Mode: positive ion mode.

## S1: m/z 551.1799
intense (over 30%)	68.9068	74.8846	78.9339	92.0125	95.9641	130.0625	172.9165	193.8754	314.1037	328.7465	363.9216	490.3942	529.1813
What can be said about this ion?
Unknown. Retention 7.7 min.

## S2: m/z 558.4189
intense (over 30%)	59.0487 [C3H7O+]	117.0903 [C6H13O2+]
moderate (10 to 30%)	175.1320 [C9H19O3+]
faint (up to 10%)	57.0331 [C3H5O+]	87.0431	99.0800 [C6H11O+]	101.0956 [C6H13O+]	115.0747 [C6H11O2+]	135.1017	233.1741 [C12H25O4+]
Annotation?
C27H56O10, seen as [M+NH4]+; assigned to PPG (9), CC(O)COC(C)COC(C)COC(C)COC(C)COC(C)COC(C)COC(C)COC(C)CO. Class: Organooxygen compounds. Retention 7.7 min.
Ranked candidates for C27H56O10 [M+NH4]+: PPG (9), CC(O)COC(C)COC(C)COC(C)COC(C)COC(C)COC(C)COC(C)COC(C)CO (95%) | none of these (5%)

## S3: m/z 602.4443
intense (over 30%)	59.0495 [C3H7O+]	103.0747 [C5H11O2+]	117.0903 [C6H13O2+]	161.1165 [C8H17O3+]
moderate (10 to 30%)	115.0745 [C6H11O2+]
faint (up to 10%)	59.0464	87.0435	87.0801	99.0796	101.0588 [C5H9O2+]	101.0952	121.1004	135.1009	137.0583	143.1053	159.0998	175.1322 [C9H19O3+]	219.1574 [C11H23O4+]	233.1739	271.7052
Best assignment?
Likely formula C29H60O11 ([M+NH4]+, ion C29H64NO11+). Class: Organooxygen compounds. Retention 7.8 min.

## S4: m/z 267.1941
intense (over 30%)	249.1836 [C16H25O2+ loss of H2O]	267.1940 [C16H27O3+ (precursor)]
moderate (10 to 30%)	100.0750
faint (up to 10%)	71.0486 [C4H7O+]	72.0439	81.0692 [C6H9+]	93.0692 [C7H9+]	95.0485 [C6H7O+]	95.0848 [C7H11+]	97.0641 [C6H9O+]	107.0850 [C8H11+]	109.1007 [C8H13+]	119.0847 [C9H11+]	121.1005 [C9H13+]	123.0796 [C8H11O+]	123.1160 [C9H15+]	133.1005 [C10H13+]	135.1162 [C10H15+]	145.1003 [C11H13+]	147.1158 [C11H15+]	149.0958 [C10H13O+]	161.1316 [C12H17+]	173.1318 [C13H17+ loss of C3H10O3]	189.1627 [C14H21+ loss of C2H6O3]	207.1371 [C13H19O2+ loss of C3H8O]	207.1736 [C14H23O+ loss of C2H4O2]	213.1626 [C16H21+ loss of 3 H2O]	221.1522 [C14H21O2+ loss of C2H6O]	221.1896 [C15H25O+ loss of CH2O2]	225.1264	225.1832 [C14H25O2+ loss of C2H2O]	231.1730 [C16H23O+ loss of 2 H2O]	239.1054	239.1992 [C15H27O2+ loss of CO]	249.0928	249.1474
Identity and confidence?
Composition C16H27O3+; not identified further. Retention 7.9 min.

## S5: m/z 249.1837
intense (over 30%)	231.1734 [C16H23O+ loss of H2O]	249.1837 [C16H25O2+ (precursor)]
moderate (10 to 30%)	109.0642 [C7H9O+]	161.0955 [C11H13O+ loss of C5H12O]
faint (up to 10%)	121.1006	133.1006	147.1162	173.1318	175.1111	189.1267 [C13H17O+ loss of C3H8O]	189.1629 [C14H21+ loss of C2H4O2]	191.1423 [C13H19O+ loss of C3H6O]	213.1629 [C16H21+ loss of 2 H2O]	231.1384
Annotation?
Composition C16H25O2+; not identified further. Retention 8.0 min.

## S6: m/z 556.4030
intense (over 30%)	59.0487 [C3H7O+]	115.0748 [C6H11O2+]	117.0904 [C6H13O2+]
moderate (10 to 30%)	97.0642 [C6H9O+]	175.1321 [C9H19O3+]
faint (up to 10%)	57.0331 [C3H5O+]	69.0692	99.0799 [C6H11O+]	101.0590	101.0956 [C6H13O+]	135.1015	173.1183	233.1788
Annotation?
Likely formula C27H54O10 ([M+NH4]+, ion C27H58NO10+). Class: Organooxygen compounds. Retention 8.1 min.
Ranked candidates for C27H54O10 [M+NH4]+: CC(O)COC(C)COC(C)COC(C)COC(C)COC(C)COC(C)COC(C)COCC1CO1 (in silico) (11%) | CC(CO)OCC(C)OCC(C)OCC(C)OCC(C)OCC(C)OCC(C)OCC(C)OCC1CO1 (in silico) (3%) | none of these (86%)

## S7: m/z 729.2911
intense (over 30%)	281.0983 [C12H18NaO6+]	367.1344 [C16H24NaO8+]	385.1446 [C16H26NaO9+]	453.1707 [C20H30NaO10+]	471.1809 [C20H32NaO11+]	539.2075 [C24H36NaO12+]	729.2852 [C32H50NaO17+ (precursor)]
moderate (10 to 30%)	195.0623 [C8H12NaO4+]	299.1090 [C12H20NaO7+]	557.2216 [C26H37O13+]	625.2431 [C28H42NaO14+]	643.2577 [C30H43O15+ loss of C2H7NaO2]
faint (up to 10%)	67.0704	69.9579	72.9476	74.9595	75.9414	83.1026	94.0574	105.9942	134.8567	213.0723 [C8H14NaO5+]	227.7896	235.1693	245.1098	265.7597	266.7667	303.2555	314.7913	347.8389	367.9002	442.3268	491.5591	501.9885	687.5720
Identity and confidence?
Likely formula C32H50O17 ([M+Na]+, ion C32H50NaO17+). Class: Carboxylic acids and derivatives. Retention 8.2 min.
Ranked candidates for C32H50O17 [M+Na]+: CC(O)CC(=O)OC(C)CC(=O)OC(C)CC(=O)OC(C)CC(=O)OC(C)CC(=O)OC(C)CC(=O)OC(C)CC(=O)OC(C)CC(=O)O (in silico) (23%) | none of these (77%)

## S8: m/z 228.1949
intense (over 30%)	95.0849 [C7H11+]	109.1006 [C8H13+]	175.1474 [C13H19+ loss of 2 H2O + NH3]	193.1579 [C13H21O+ loss of H2O + NH3]	210.1843 [C13H24NO+ loss of H2O]	228.1949 [C13H26NO2+ (precursor)]
moderate (10 to 30%)	81.0693 [C6H9+]	83.0849 [C6H11+]	97.1006 [C7H13+]	111.0799 [C7H11O+]	119.0849 [C9H11+]	133.1006 [C10H13+ loss of C3H13NO2]	137.0955	147.1162 [C11H15+ loss of C2H11NO2]	151.1475 [C11H19+ loss of C2H7NO2]	211.1684 [C13H23O2+ loss of NH3]
faint (up to 10%)	67.0547 [C5H7+]	69.0702 [C5H9+]	93.0693 [C7H9+]	97.0641 [C6H9O+]	99.0798	105.0694	107.0849 [C8H11+]	111.1162 [C8H15+]	115.0748	121.1005 [C9H13+]	123.0801 [C8H11O+]	123.1163 [C9H15+]	125.0952	129.0903 [C7H13O2+ loss of C6H13N]	135.1163 [C10H15+ loss of C3H11NO2]	141.0900	149.1316 [C11H17+ loss of C2H9NO2]	151.1111 [C10H15O+ loss of C3H11NO]	155.1064	165.1632 [C12H21+ loss of CH5NO2]
What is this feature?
Composition C13H26NO2+; not identified further. Class: Fatty Acyls. Retention 8.2 min.

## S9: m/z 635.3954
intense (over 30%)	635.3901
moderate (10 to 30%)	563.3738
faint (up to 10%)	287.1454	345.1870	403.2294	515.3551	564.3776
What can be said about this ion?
No annotation. Retention 8.3 min.

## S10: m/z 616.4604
intense (over 30%)	59.0497 [C3H7O+]	117.0904 [C6H13O2+]
moderate (10 to 30%)	59.0467	118.0937	175.1320 [C9H19O3+]
faint (up to 10%)	60.0531	76.9591	79.9437	84.9904	99.0800	101.0958	115.0747 [C6H11O2+]	116.0783	135.1009 [C6H15O3+]	169.1474	176.0809	176.1353	178.0556	233.1752	234.1768	271.0301	278.8220	330.1718	340.7783	356.0578	406.1904	414.3732	425.9463	430.2491	497.8521	520.5151
Annotation?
Composition C30H66NO11+; not identified further. Another ion of the same compound would help confirm this. Retention 8.3 min.

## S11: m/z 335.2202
intense (over 30%)	335.2183 [C20H31O4+ (precursor)]
faint (up to 10%)	81.0696 [C6H9+]	85.0644 [C5H9O+]	95.0851 [C7H11+]	109.1004 [C8H13+]	119.0853 [C9H11+]	121.1007 [C9H13+]	123.0798 [C8H11O+]	123.1164 [C9H15+]	133.1007 [C10H13+]	135.1161 [C10H15+]	137.0590 [C8H9O2+]	137.0956 [C9H13O+]	147.1165 [C11H15+]	149.1317 [C11H17+]	151.1109 [C10H15O+]	153.0903 [C9H13O2+]	159.1158 [C12H15+]	163.1110 [C11H15O+]	193.1222 [C12H17O2+]	201.1629 [C15H21+]	207.1370 [C13H19O2+]	215.1068	233.1525 [C15H21O2+]	271.1687 [C18H23O2+ loss of C2H8O2]	271.2043 [C19H27O+ loss of CH2O2 + H2O]	275.1644	275.1996 [C18H27O2+ loss of C2H4O2]	277.1761	289.1792 [C18H25O3+ loss of C2H6O]	289.2151 [C19H29O2+ loss of CH2O2]	299.1999 [C20H27O2+ loss of 2 H2O]	303.1585	317.1742	317.2102 [C20H29O3+ loss of H2O]	317.2462
Best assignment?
Composition C20H31O4+; not identified further. Retention 8.4 min.

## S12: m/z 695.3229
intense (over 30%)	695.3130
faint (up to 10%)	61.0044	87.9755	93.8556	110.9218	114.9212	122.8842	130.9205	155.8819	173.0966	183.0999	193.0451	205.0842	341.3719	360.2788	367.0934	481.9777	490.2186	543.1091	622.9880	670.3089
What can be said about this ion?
No annotation. Retention 8.4 min.

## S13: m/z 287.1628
intense (over 30%)	159.0798 [C11H11O+]	287.1630 [C18H23O3+ (precursor)]
moderate (10 to 30%)	241.1577 [C17H21O+ loss of CH2O2]
faint (up to 10%)	100.0751	171.0797 [C12H11O+]	185.0953 [C13H13O+]	223.1475	269.1526 [C18H21O2+ loss of H2O]
What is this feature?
Composition C18H23O3+; not identified further. Class: Prenol lipids. Retention 8.4 min.

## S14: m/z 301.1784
intense (over 30%)	255.1735 [C18H23O+ loss of CH2O2]	301.1786 [C19H25O3+ (precursor)]
moderate (10 to 30%)	131.0850 [C10H11+]
faint (up to 10%)	95.0850 [C7H11+]	109.1006 [C8H13+]	125.0957 [C8H13O+]	143.0849 [C11H11+]	147.0800	159.0793	173.0955 [C12H13O+]	177.0904	185.0945	189.0900	191.0696 [C11H11O3+]	191.1059 [C12H15O2+]	197.1320	199.1110	211.1484	213.1267	213.1624	237.1632 [C18H21+ loss of CH2O2 + H2O]	239.1789 [C18H23+ loss of CH2O3]	240.2318	241.1217 [C16H17O2+ loss of C3H8O]	241.1571 [C17H21O+ loss of C2H4O2]	243.1742	255.1402	259.1321	259.1684 [C17H23O2+ loss of C2H2O]	265.1577 [C19H21O+ loss of 2 H2O]	269.1176	273.1841	283.1329	283.1686 [C19H23O2+ loss of H2O]	283.2040	290.0135
Best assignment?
Composition C19H25O3+; not identified further. Retention 8.4 min.

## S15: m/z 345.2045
intense (over 30%)	203.1059 [C13H15O2+]	345.2035 [C21H29O4+ (precursor)]
moderate (10 to 30%)	227.1418 [C16H19O+]	285.1838 [C19H25O2+ loss of C2H4O2]
faint (up to 10%)	95.0847	151.0745	171.0802	215.1057	243.1745	267.1736 [C19H23O+ loss of C2H6O3]	271.1679	299.2007	327.1946 [C21H27O3+ loss of H2O]	327.2318
What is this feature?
Likely formula C21H28O4 ([M+H]+, ion C21H29O4+). Class: Prenol lipids. Retention 8.4 min.
Ranked candidates for C21H28O4 [M+H]+: COC(=O)C1(C)CCCC2(C)c3cc(OC)c(C(C)=O)cc3CCC12 (24%) | Methyl 15-hydroxy-7-oxodehydroabietate, COC(=O)C1(C)CCCC2(C)c3ccc(C(C)(C)O)cc3C(=O)CC12 (12%) | COC(=O)C1(C)CCCC2(C)c3cc(O)c(C(C)C)cc3C(=O)CC12 (4%) | none of these (60%)

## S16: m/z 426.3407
intense (over 30%)	59.0493 [C3H7O+]	101.0954 [C6H13O+]	117.0904 [C6H13O2+]
moderate (10 to 30%)	73.0642 [C4H9O+]	83.0850 [C6H11+]	131.1059 [C7H15O2+]	159.1371 [C9H19O2+]	175.1323 [C9H19O3+]	233.1732 [C12H25O4+]
faint (up to 10%)	57.0336 [C3H5O+]	73.0280 [C3H5O2+]	87.0434 [C4H7O2+]	92.9397	99.0795 [C6H11O+]	100.0751	109.0999 [C8H13+]	113.0595	115.0745	135.0797 [C9H11O+]	135.0998	157.1204	158.1154	164.8493	165.0880	193.0818	217.1778	231.1138	382.3897	385.3420	426.3387 [C21H48NO7+ (precursor)]
Identity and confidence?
Likely formula C21H44O7 ([M+NH4]+, ion C21H48NO7+). Class: Organooxygen compounds. Retention 8.5 min.
Ranked candidates for C21H44O7 [M+NH4]+: CC(O)COC(C)COC(C)COC(C)COC(C)COC(C)COC(C)C (in silico) (10%) | CC(C)OC(C)COC(C)COC(C)COC(C)COC(C)COC(C)CO (5%) | none of these (85%)

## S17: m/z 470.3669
intense (over 30%)	59.0496 [C3H7O+]	87.0798 [C5H11O+]	103.0747 [C5H11O2+]	145.1216 [C8H17O2+]
moderate (10 to 30%)	59.0466	117.0903 [C6H13O2+]	455.9969
faint (up to 10%)	62.0774	63.9378	79.8800	96.0696	101.0957 [C6H13O+]	104.9588	105.0692 [C8H9+]	157.2051	159.1360	161.1163 [C8H17O3+]	178.0738	184.0729	185.0762	185.9225	219.1586 [C11H23O4+]	320.0869	372.9300	457.0024
Best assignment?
Likely formula C23H48O8 ([M+NH4]+, ion C23H52NO8+). Class: Organooxygen compounds. Retention 8.5 min.
Ranked candidates for C23H48O8 [M+NH4]+: CCOCC(C)OCC(C)OCC(C)OCC(C)OCC(C)OCC(C)OCC(C)O (34%) | CCOC(C)COC(C)COC(C)COC(C)COC(C)COC(C)COC(C)CO (9%) | CC(C)OCC(C)OCC(C)OCC(C)OCC(C)OCC(C)OCC(C)OCCO (in silico) (4%) | none of these (53%)

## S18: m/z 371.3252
intense (over 30%)	268.2622 [C17H34NO+]
faint (up to 10%)	81.0694	88.0751 [C4H10NO+]	95.0846 [C7H11+]	97.1004 [C7H13+]	109.0995	119.0843	121.0995	125.0949	127.1410	152.0274	180.8890	196.1792	203.1053	222.1699	229.1377	233.1153	253.7266	310.9474	312.9403	330.6661	339.1510	343.0932	351.9902	353.1122	353.1704	353.2080	356.2101	359.9970	360.9998	362.0055	364.8302	368.9253
Which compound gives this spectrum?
Composition C21H43N2O3+; not identified further. Retention 8.6 min.

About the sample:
Source given for the study: environmental samples
Acquired on: LTQ Orbitrap Elite
Material: sea spray aerosol on filter
Dataset: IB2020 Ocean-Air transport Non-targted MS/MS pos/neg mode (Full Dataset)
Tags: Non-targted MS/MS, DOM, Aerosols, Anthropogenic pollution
